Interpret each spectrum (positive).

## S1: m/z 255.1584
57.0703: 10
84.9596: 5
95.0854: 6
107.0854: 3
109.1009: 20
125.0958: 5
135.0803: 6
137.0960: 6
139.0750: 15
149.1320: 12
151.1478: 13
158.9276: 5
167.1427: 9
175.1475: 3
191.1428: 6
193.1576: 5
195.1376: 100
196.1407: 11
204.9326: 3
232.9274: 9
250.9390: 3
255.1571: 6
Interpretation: Ion C14H23O4+, likely [M+H]+ of C14H22O4; structure open. It comes off at 4.8 min.
Fragment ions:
- 255.1571: precursor
- 195.1376: C12H19O2+ (loss of C2H4O2)
- 193.1576: C13H21O+ (loss of CH2O3)
- 191.1428: C13H19O+ (loss of CH2O2 + H2O)
- 167.1427: C11H19O+ (loss of C3H4O3)
- 151.1478: C11H19+ (loss of C3H4O4)
- 149.1320: C11H17+ (loss of C3H6O4)
- 139.0750: C8H11O2+ (loss of C6H12O2)
- 137.0960: C9H13O+ (loss of C5H10O3)
- 135.0803: C9H11O+ (loss of C5H12O3)
- 125.0958: C8H13O+ (loss of C6H10O3)
- 109.1009: C8H13+ (loss of C6H10O4)
- 95.0854: C7H11+ (loss of C7H12O4)
- 57.0703: C4H9+ (loss of C10H14O4)

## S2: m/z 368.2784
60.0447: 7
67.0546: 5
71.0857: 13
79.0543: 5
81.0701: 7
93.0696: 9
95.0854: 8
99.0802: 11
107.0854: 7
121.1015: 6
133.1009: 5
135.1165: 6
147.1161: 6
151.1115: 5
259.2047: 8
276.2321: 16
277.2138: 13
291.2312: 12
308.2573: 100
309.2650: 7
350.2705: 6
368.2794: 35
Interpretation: Ion formula C21H38NO4+; adduct and structure open. It comes off at 4.8 min.
Fragment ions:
- 368.2794: precursor
- 308.2573: C19H34NO2+ (loss of C2H4O2)
- 291.2312: C19H31O2+ (loss of C2H7NO2)
- 276.2321: C18H30NO+ (loss of C3H8O3)
- 259.2047: C18H27O+ (loss of C3H11NO3)
- 151.1115: C10H15O+
- 147.1161: C11H15+
- 135.1165: C10H15+
- 133.1009: C10H13+
- 121.1015: C9H13+
- 107.0854: C8H11+
- 99.0802: C6H11O+
- 95.0854: C7H11+
- 93.0696: C7H9+
- 81.0701: C6H9+
- 79.0543: C6H7+
- 71.0857: C5H11+
- 67.0546: C5H7+
- 60.0447: C2H6NO+

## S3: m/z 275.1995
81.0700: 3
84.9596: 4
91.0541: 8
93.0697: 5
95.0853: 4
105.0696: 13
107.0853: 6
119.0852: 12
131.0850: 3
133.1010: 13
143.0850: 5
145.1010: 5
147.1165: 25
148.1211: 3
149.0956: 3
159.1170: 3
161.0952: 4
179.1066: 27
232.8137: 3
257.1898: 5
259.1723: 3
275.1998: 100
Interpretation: Ion formula C18H27O2+; adduct and structure open. It comes off at 4.8 min.
Fragment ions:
- 275.1998: precursor
- 257.1898: C18H25O+ (loss of H2O)
- 179.1066: C11H15O2+ (loss of C7H12)
- 161.0952: C11H13O+ (loss of C7H14O)
- 159.1170: C12H15+ (loss of C6H12O2)
- 149.0956: C10H13O+ (loss of C8H14O)
- 147.1165: C11H15+ (loss of C7H12O2)
- 145.1010: C11H13+ (loss of C7H14O2)
- 143.0850: C11H11+ (loss of C7H16O2)
- 133.1010: C10H13+ (loss of C8H14O2)
- 131.0850: C10H11+ (loss of C8H16O2)
- 119.0852: C9H11+ (loss of C9H16O2)
- 107.0853: C8H11+ (loss of C10H16O2)
- 105.0696: C8H9+ (loss of C10H18O2)
- 95.0853: C7H11+ (loss of C11H16O2)
- 93.0697: C7H9+ (loss of C11H18O2)
- 91.0541: C7H7+ (loss of C11H20O2)
- 81.0700: C6H9+ (loss of C12H18O2)

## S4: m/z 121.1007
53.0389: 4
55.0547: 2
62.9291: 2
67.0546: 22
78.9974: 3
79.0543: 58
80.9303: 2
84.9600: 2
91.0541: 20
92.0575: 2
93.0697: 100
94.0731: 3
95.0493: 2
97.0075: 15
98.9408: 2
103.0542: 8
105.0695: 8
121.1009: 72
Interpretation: Ion formula C9H13+; adduct and structure open. It comes off at 4.8 min.
Fragment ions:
- 121.1009: precursor
- 105.0695: C8H9+ (loss of CH4)
- 93.0697: C7H9+ (loss of C2H4)
- 91.0541: C7H7+ (loss of C2H6)
- 79.0543: C6H7+ (loss of C3H6)
- 67.0546: C5H7+ (loss of C4H6)

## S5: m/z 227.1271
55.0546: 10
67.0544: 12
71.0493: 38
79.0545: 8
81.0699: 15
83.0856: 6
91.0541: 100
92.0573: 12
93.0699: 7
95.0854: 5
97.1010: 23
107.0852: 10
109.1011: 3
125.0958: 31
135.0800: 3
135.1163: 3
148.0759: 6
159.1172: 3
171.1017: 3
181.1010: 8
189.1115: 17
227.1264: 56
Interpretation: Ion formula C12H19O4+; adduct and structure open. It comes off at 5.0 min.
Fragment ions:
- 227.1264: precursor
- 189.1115: C9H17O4+ (loss of C3H2)
- 125.0958: C8H13O+ (loss of C4H6O3)
- 107.0852: C8H11+ (loss of C4H8O4)
- 97.1010: C7H13+ (loss of C5H6O4)
- 95.0854: C7H11+ (loss of C5H8O4)
- 93.0699: C7H9+ (loss of C5H10O4)
- 91.0541: C7H7+ (loss of C5H12O4)
- 83.0856: C6H11+ (loss of C6H8O4)
- 81.0699: C6H9+ (loss of C6H10O4)
- 79.0545: C6H7+ (loss of C6H12O4)
- 71.0493: C4H7O+ (loss of C8H12O3)
- 67.0544: C5H7+ (loss of C7H12O4)
- 55.0546: C4H7+ (loss of C8H12O4)

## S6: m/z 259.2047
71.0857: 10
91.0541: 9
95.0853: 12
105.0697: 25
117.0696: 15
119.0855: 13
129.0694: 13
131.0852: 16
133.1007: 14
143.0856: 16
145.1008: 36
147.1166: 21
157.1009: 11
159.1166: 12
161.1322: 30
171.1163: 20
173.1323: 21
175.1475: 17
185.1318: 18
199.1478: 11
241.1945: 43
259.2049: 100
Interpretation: Ion formula C18H27O+; adduct and structure open. It comes off at 5.1 min.
Fragment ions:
- 259.2049: precursor
- 241.1945: C18H25+ (loss of H2O)
- 199.1478: C15H19+ (loss of C3H8O)
- 185.1318: C14H17+ (loss of C4H10O)
- 175.1475: C13H19+ (loss of C5H8O)
- 173.1323: C13H17+ (loss of C5H10O)
- 171.1163: C13H15+ (loss of C5H12O)
- 161.1322: C12H17+ (loss of C6H10O)
- 159.1166: C12H15+ (loss of C6H12O)
- 157.1009: C12H13+ (loss of C6H14O)
- 147.1166: C11H15+ (loss of C7H12O)
- 145.1008: C11H13+ (loss of C7H14O)
- 143.0856: C11H11+ (loss of C7H16O)
- 133.1007: C10H13+ (loss of C8H14O)
- 131.0852: C10H11+ (loss of C8H16O)
- 129.0694: C10H9+ (loss of C8H18O)
- 119.0855: C9H11+ (loss of C9H16O)
- 117.0696: C9H9+ (loss of C9H18O)
- 105.0697: C8H9+ (loss of C10H18O)
- 95.0853: C7H11+ (loss of C11H16O)
- 91.0541: C7H7+ (loss of C11H20O)
- 71.0857: C5H11+ (loss of C13H16O)

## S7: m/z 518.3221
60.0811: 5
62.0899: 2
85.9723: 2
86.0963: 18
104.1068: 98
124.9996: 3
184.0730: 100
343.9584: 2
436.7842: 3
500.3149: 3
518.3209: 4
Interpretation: Level 3: LPC 18:3 | C26H48NO7P | [M+H]+. It comes off at 4.8 min.
Fragment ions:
- 518.3209: precursor
- 184.0730: C5H15NO4P+
- 104.1068: C5H14NO+
- 86.0963: C5H12N+
- 60.0811: C3H10N+

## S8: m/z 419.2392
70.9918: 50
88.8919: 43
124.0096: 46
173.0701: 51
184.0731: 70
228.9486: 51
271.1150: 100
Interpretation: Not annotated. It comes off at 5.1 min.

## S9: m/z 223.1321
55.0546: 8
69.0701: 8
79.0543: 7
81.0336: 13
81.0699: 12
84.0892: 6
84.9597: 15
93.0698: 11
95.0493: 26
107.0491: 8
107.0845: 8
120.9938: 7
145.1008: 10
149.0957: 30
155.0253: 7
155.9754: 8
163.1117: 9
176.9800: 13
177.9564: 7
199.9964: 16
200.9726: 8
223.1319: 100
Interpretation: Ion formula C13H19O3+; adduct and structure open. It comes off at 4.8 min.
Fragment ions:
- 223.1319: precursor
- 163.1117: C11H15O+ (loss of C2H4O2)
- 149.0957: C10H13O+ (loss of C3H6O2)
- 145.1008: C11H13+ (loss of C2H6O3)
- 107.0845: C8H11+ (loss of C5H8O3)
- 107.0491: C7H7O+ (loss of C6H12O2)
- 95.0493: C6H7O+ (loss of C7H12O2)
- 93.0698: C7H9+ (loss of C6H10O3)
- 81.0699: C6H9+ (loss of C7H10O3)
- 81.0336: C5H5O+ (loss of C8H14O2)
- 79.0543: C6H7+ (loss of C7H12O3)
- 69.0701: C5H9+ (loss of C8H10O3)
- 55.0546: C4H7+ (loss of C9H12O3)
Structure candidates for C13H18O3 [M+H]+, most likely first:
- Methyl 3-epi-4,5-didehydrojasmonate, CCC=CCC1C(=O)C=CC1CC(=O)OC (0.10)
- methyl 7-(5-oxocyclopenten-1-yl)hept-5-enoate, COC(=O)CCCC=CCC1=CCCC1=O (0.09)
- something else (0.81)

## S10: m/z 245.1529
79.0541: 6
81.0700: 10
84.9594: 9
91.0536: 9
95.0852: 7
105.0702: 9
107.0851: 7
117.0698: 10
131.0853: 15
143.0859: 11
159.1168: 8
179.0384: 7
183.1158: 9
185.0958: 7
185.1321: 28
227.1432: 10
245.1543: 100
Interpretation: Ion formula C16H21O2+; adduct and structure open. It comes off at 4.8 min.
Fragment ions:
- 245.1543: precursor
- 227.1432: C16H19O+ (loss of H2O)
- 185.1321: C14H17+ (loss of C2H4O2)
- 185.0958: C13H13O+ (loss of C3H8O)
- 183.1158: C14H15+ (loss of C2H6O2)
- 159.1168: C12H15+ (loss of C4H6O2)
- 143.0859: C11H11+ (loss of C5H10O2)
- 131.0853: C10H11+ (loss of C6H10O2)
- 117.0698: C9H9+ (loss of C7H12O2)
- 107.0851: C8H11+ (loss of C8H10O2)
- 105.0702: C8H9+ (loss of C8H12O2)
- 95.0852: C7H11+ (loss of C9H10O2)
- 91.0536: C7H7+ (loss of C9H14O2)
- 81.0700: C6H9+ (loss of C10H12O2)
- 79.0541: C6H7+ (loss of C10H14O2)

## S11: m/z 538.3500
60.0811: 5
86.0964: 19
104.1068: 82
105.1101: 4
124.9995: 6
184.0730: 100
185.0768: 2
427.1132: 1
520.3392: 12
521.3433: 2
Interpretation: [M+H]+ of LPC 18:1;O, C26H52NO8P. It comes off at 5.1 min.
Fragment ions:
- 520.3392: C26H51NO7P+ (loss of H2O)
- 184.0730: C5H15NO4P+
- 124.9995: C2H6O4P+
- 104.1068: C5H14NO+
- 86.0964: C5H12N+
- 60.0811: C3H10N+

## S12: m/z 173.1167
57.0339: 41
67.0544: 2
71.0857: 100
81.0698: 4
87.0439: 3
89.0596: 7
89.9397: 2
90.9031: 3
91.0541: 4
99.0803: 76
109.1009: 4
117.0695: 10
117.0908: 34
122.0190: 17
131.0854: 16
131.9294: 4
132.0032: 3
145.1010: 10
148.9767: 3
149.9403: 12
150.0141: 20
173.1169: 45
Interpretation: Ion formula C9H17O3+; adduct and structure open. It comes off at 5.0 min.
Fragment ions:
- 173.1169: precursor
- 117.0908: C6H13O2+ (loss of C3H4O)
- 99.0803: C6H11O+ (loss of C3H6O2)
- 89.0596: C4H9O2+ (loss of C5H8O)
- 71.0857: C5H11+ (loss of C4H6O3)
- 57.0339: C3H5O+ (loss of C6H12O2)
Structure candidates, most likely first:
- [(2R)-2,3-dihydroxypropyl] hexanoate, CCCCCC(=O)OCC(O)CO as [M+H-H2O]+ (0.28)
- oxiran-2-ylmethyl hexanoate, CCCCCC(=O)OCC1CO1 as [M+H]+ (0.07)
- something else (0.65)

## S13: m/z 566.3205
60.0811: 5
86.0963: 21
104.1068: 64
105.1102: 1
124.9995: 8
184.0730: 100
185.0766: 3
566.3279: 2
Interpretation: Ion formula C28H50NNaO7P+; adduct and structure open. It comes off at 5.0 min.
Fragment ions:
- 104.1068: C5H14NO+
- 86.0963: C5H12N+
- 60.0811: C3H10N+

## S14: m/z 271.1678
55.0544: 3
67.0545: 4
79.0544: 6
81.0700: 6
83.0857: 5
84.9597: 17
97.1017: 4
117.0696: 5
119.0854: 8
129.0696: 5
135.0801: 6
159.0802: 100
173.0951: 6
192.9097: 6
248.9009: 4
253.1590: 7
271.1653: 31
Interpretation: Ion formula C18H23O2+; adduct and structure open. It comes off at 4.9 min.
Fragment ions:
- 253.1590: C18H21O+ (loss of H2O)
- 173.0951: C12H13O+ (loss of C6H10O)
- 159.0802: C11H11O+ (loss of C7H12O)
- 135.0801: C9H11O+ (loss of C9H12O)
- 129.0696: C10H9+ (loss of C8H14O2)
- 119.0854: C9H11+ (loss of C9H12O2)
- 117.0696: C9H9+ (loss of C9H14O2)
- 83.0857: C6H11+ (loss of C12H12O2)
- 81.0700: C6H9+ (loss of C12H14O2)
- 79.0544: C6H7+ (loss of C12H16O2)
Structure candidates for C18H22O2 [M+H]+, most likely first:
- CC12CC=C3c4ccc(O)cc4CCC3C1CCC2O (0.21)
- CC12CCC3c4ccc(O)cc4CCC3C1CC1OC12 (0.05)
- something else (0.74)

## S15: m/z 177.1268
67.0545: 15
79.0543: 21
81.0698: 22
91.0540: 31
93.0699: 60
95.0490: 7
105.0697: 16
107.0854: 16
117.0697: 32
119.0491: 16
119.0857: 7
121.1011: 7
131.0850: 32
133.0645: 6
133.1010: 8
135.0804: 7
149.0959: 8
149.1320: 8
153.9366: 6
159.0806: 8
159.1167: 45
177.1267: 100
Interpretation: Ion formula C12H17O+; adduct and structure open. It comes off at 4.7 min.
Fragment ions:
- 177.1267: precursor
- 159.1167: C12H15+ (loss of H2O)
- 149.1320: C11H17+ (loss of CO)
- 149.0959: C10H13O+ (loss of C2H4)
- 135.0804: C9H11O+ (loss of C3H6)
- 133.1010: C10H13+ (loss of C2H4O)
- 133.0645: C9H9O+ (loss of C3H8)
- 131.0850: C10H11+ (loss of C2H6O)
- 121.1011: C9H13+ (loss of C3H4O)
- 119.0857: C9H11+ (loss of C3H6O)
- 119.0491: C8H7O+ (loss of C4H10)
- 117.0697: C9H9+ (loss of C3H8O)
- 107.0854: C8H11+ (loss of C4H6O)
- 105.0697: C8H9+ (loss of C4H8O)
- 95.0490: C6H7O+ (loss of C6H10)
- 93.0699: C7H9+ (loss of C5H8O)
- 91.0540: C7H7+ (loss of C5H10O)
- 81.0698: C6H9+ (loss of C6H8O)
- 79.0543: C6H7+ (loss of C6H10O)
- 67.0545: C5H7+ (loss of C7H10O)

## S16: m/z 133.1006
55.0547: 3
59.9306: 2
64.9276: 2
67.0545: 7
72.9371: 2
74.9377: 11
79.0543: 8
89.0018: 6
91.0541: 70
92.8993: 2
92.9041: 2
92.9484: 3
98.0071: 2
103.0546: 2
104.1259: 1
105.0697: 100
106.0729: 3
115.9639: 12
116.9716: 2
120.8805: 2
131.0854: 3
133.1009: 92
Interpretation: Ion formula C10H13+; adduct and structure open. It comes off at 5.0 min.
Fragment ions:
- 133.1009: precursor
- 105.0697: C8H9+ (loss of C2H4)
- 91.0541: C7H7+ (loss of C3H6)
- 79.0543: C6H7+ (loss of C4H6)
- 67.0545: C5H7+ (loss of C5H6)

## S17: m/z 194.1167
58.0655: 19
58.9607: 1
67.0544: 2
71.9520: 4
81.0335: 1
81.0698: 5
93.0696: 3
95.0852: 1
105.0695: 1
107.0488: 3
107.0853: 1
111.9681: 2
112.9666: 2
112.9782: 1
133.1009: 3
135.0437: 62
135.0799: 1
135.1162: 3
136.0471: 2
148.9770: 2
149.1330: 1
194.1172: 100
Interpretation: Ion formula C11H16NO2+; adduct and structure open. It comes off at 5.0 min.
Fragment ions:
- 194.1172: precursor
- 135.1162: C10H15+ (loss of CHNO2)
- 135.0437: C8H7O2+ (loss of C3H9N)
- 133.1009: C10H13+ (loss of CH3NO2)
- 107.0488: C7H7O+ (loss of C4H9NO)
- 93.0696: C7H9+ (loss of C4H7NO2)
- 81.0698: C6H9+ (loss of C5H7NO2)
- 58.0655: C3H8N+ (loss of C8H8O2)
Structure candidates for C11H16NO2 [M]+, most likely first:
- (4-carboxyphenyl)methyl-trimethylazanium, C[N+](C)(C)Cc1ccc(C(=O)O)cc1 (0.30)
- something else (0.70)

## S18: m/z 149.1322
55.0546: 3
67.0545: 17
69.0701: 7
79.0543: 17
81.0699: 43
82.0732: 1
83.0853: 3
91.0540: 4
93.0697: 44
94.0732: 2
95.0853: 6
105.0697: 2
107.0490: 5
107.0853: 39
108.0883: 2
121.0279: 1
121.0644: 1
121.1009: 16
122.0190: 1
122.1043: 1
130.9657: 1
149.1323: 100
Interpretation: Ion formula C11H17+; adduct and structure open. It comes off at 5.1 min.
Fragment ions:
- 149.1323: precursor
- 121.1009: C9H13+ (loss of C2H4)
- 107.0853: C8H11+ (loss of C3H6)
- 95.0853: C7H11+ (loss of C4H6)
- 93.0697: C7H9+ (loss of C4H8)
- 91.0540: C7H7+ (loss of C4H10)
- 83.0853: C6H11+ (loss of C5H6)
- 81.0699: C6H9+ (loss of C5H8)
- 79.0543: C6H7+ (loss of C5H10)
- 69.0701: C5H9+ (loss of C6H8)
- 67.0545: C5H7+ (loss of C6H10)
- 55.0546: C4H7+ (loss of C7H10)

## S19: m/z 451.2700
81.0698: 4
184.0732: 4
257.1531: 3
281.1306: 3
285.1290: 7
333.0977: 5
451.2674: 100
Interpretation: No confident match or formula. It comes off at 5.1 min.

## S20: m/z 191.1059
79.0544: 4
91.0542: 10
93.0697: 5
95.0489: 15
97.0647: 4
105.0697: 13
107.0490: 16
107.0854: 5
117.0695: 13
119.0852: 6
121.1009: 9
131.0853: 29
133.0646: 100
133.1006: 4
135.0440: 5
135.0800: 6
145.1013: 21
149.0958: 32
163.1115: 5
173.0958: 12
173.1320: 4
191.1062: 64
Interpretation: Ion formula C12H15O2+; adduct and structure open. It comes off at 4.9 min.
Fragment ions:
- 191.1062: precursor
- 173.0958: C12H13O+ (loss of H2O)
- 163.1115: C11H15O+ (loss of CO)
- 149.0958: C10H13O+ (loss of C2H2O)
- 145.1013: C11H13+ (loss of CH2O2)
- 135.0800: C9H11O+ (loss of C3H4O)
- 135.0440: C8H7O2+ (loss of C4H8)
- 133.0646: C9H9O+ (loss of C3H6O)
- 131.0853: C10H11+ (loss of C2H4O2)
- 121.1009: C9H13+ (loss of C3H2O2)
- 119.0852: C9H11+ (loss of C3H4O2)
- 117.0695: C9H9+ (loss of C3H6O2)
- 107.0854: C8H11+ (loss of C4H4O2)
- 107.0490: C7H7O+ (loss of C5H8O)
- 105.0697: C8H9+ (loss of C4H6O2)
- 97.0647: C6H9O+ (loss of C6H6O)
- 95.0489: C6H7O+ (loss of C6H8O)
- 93.0697: C7H9+ (loss of C5H6O2)
- 91.0542: C7H7+ (loss of C5H8O2)
- 79.0544: C6H7+ (loss of C6H8O2)

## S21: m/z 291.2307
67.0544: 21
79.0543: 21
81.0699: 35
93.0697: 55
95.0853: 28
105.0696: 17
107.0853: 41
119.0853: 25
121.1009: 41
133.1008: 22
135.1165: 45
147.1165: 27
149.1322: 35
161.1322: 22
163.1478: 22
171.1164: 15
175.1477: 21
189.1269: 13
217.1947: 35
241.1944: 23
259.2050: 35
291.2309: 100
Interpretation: Ion formula C19H31O2+; adduct and structure open. It comes off at 5.1 min.
Fragment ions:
- 291.2309: precursor
- 259.2050: C18H27O+ (loss of CH4O)
- 241.1944: C18H25+ (loss of CH6O2)
- 217.1947: C16H25+ (loss of C3H6O2)
- 189.1269: C13H17O+ (loss of C6H14O)
- 175.1477: C13H19+ (loss of C6H12O2)
- 163.1478: C12H19+ (loss of C7H12O2)
- 161.1322: C12H17+ (loss of C7H14O2)
- 149.1322: C11H17+ (loss of C8H14O2)
- 147.1165: C11H15+ (loss of C8H16O2)
- 135.1165: C10H15+ (loss of C9H16O2)
- 133.1008: C10H13+ (loss of C9H18O2)
- 121.1009: C9H13+ (loss of C10H18O2)
- 119.0853: C9H11+ (loss of C10H20O2)
- 107.0853: C8H11+ (loss of C11H20O2)
- 105.0696: C8H9+ (loss of C11H22O2)
- 95.0853: C7H11+ (loss of C12H20O2)
- 93.0697: C7H9+ (loss of C12H22O2)
- 81.0699: C6H9+
- 79.0543: C6H7+
- 67.0544: C5H7+

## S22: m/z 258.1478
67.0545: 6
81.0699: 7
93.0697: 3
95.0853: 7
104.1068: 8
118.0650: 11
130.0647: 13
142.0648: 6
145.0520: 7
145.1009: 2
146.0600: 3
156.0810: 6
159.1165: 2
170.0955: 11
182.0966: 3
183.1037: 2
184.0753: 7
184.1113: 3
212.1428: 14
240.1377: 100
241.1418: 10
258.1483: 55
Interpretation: Ion C16H20NO2+, likely [M+H]+ of C16H19NO2; structure open. It comes off at 4.9 min.
Fragment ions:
- 258.1483: precursor
- 240.1377: C16H18NO+ (loss of H2O)
- 212.1428: C15H18N+ (loss of CH2O2)
- 184.0753: C12H10NO+ (loss of C4H10O)
- 170.0955: C12H12N+ (loss of C4H8O2)
- 156.0810: C11H10N+ (loss of C5H10O2)
- 142.0648: C10H8N+ (loss of C6H12O2)
- 130.0647: C9H8N+ (loss of C7H12O2)
- 118.0650: C8H8N+ (loss of C8H12O2)
- 104.1068: C5H14NO+ (loss of C11H6O)
- 95.0853: C7H11+ (loss of C9H9NO2)
- 81.0699: C6H9+ (loss of C10H11NO2)
- 67.0545: C5H7+ (loss of C11H13NO2)

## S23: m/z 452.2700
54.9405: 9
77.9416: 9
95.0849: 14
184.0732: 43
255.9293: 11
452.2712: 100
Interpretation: Unknown. It comes off at 5.0 min.

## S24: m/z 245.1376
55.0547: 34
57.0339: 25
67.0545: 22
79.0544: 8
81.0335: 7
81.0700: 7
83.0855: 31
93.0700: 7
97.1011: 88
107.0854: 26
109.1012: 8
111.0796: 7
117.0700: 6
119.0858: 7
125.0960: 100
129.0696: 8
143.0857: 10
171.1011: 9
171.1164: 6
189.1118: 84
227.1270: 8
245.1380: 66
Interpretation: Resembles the [M+H]+ spectrum of Diethyl 2-methyl-3-oxosuccinate (CCOC(=O)C(=O)C(C)C(=O)OCC, m/z 203.0914); the precursor differs by +C3H6. That gives C12H20O5 ([M+H]+). The link is tentative. It comes off at 5.0 min.
Fragment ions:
- 245.1380: precursor
- 189.1118: C9H17O4+ (loss of C3H4O)
- 171.1011: C9H15O3+ (loss of C3H6O2)
- 125.0960: C8H13O+ (loss of C4H8O4)
- 111.0796: C7H11O+ (loss of C5H10O4)
- 109.1012: C8H13+ (loss of C4H8O5)
- 107.0854: C8H11+ (loss of C4H10O5)
- 97.1011: C7H13+ (loss of C5H8O5)
- 93.0700: C7H9+ (loss of C5H12O5)
- 83.0855: C6H11+ (loss of C6H10O5)
- 81.0700: C6H9+ (loss of C6H12O5)
- 79.0544: C6H7+ (loss of C6H14O5)
- 67.0545: C5H7+ (loss of C7H14O5)
- 57.0339: C3H5O+ (loss of C9H16O4)
- 55.0547: C4H7+ (loss of C8H14O5)

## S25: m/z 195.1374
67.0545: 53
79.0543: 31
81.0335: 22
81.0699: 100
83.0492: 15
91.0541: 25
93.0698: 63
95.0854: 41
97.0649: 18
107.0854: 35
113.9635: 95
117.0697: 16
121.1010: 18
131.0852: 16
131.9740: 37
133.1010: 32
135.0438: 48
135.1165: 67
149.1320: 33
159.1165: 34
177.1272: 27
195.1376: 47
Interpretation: Ion C12H19O2+, likely [M+H]+ of C12H18O2; structure open. Likely class: Lactones. It comes off at 5.1 min.
Fragment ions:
- 195.1376: precursor
- 177.1272: C12H17O+ (loss of H2O)
- 159.1165: C12H15+ (loss of 2 H2O)
- 149.1320: C11H17+ (loss of CH2O2)
- 135.1165: C10H15+ (loss of C2H4O2)
- 133.1010: C10H13+ (loss of C2H6O2)
- 131.0852: C10H11+ (loss of C2H8O2)
- 121.1010: C9H13+ (loss of C3H6O2)
- 117.0697: C9H9+ (loss of C3H10O2)
- 107.0854: C8H11+ (loss of C4H8O2)
- 97.0649: C6H9O+ (loss of C6H10O)
- 95.0854: C7H11+ (loss of C5H8O2)
- 93.0698: C7H9+ (loss of C5H10O2)
- 91.0541: C7H7+ (loss of C5H12O2)
- 83.0492: C5H7O+ (loss of C7H12O)
- 81.0699: C6H9+ (loss of C6H10O2)
- 81.0335: C5H5O+ (loss of C7H14O)
- 79.0543: C6H7+ (loss of C6H12O2)
- 67.0545: C5H7+ (loss of C7H12O2)

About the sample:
Organism: Mus musculus
Acquired on: Q Exactive
Preparation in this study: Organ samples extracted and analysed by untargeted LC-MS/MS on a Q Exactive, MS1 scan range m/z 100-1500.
This injection: sex: female
Project: ABX 3D Mouse Plates 22-28
Tags: 3DMouse
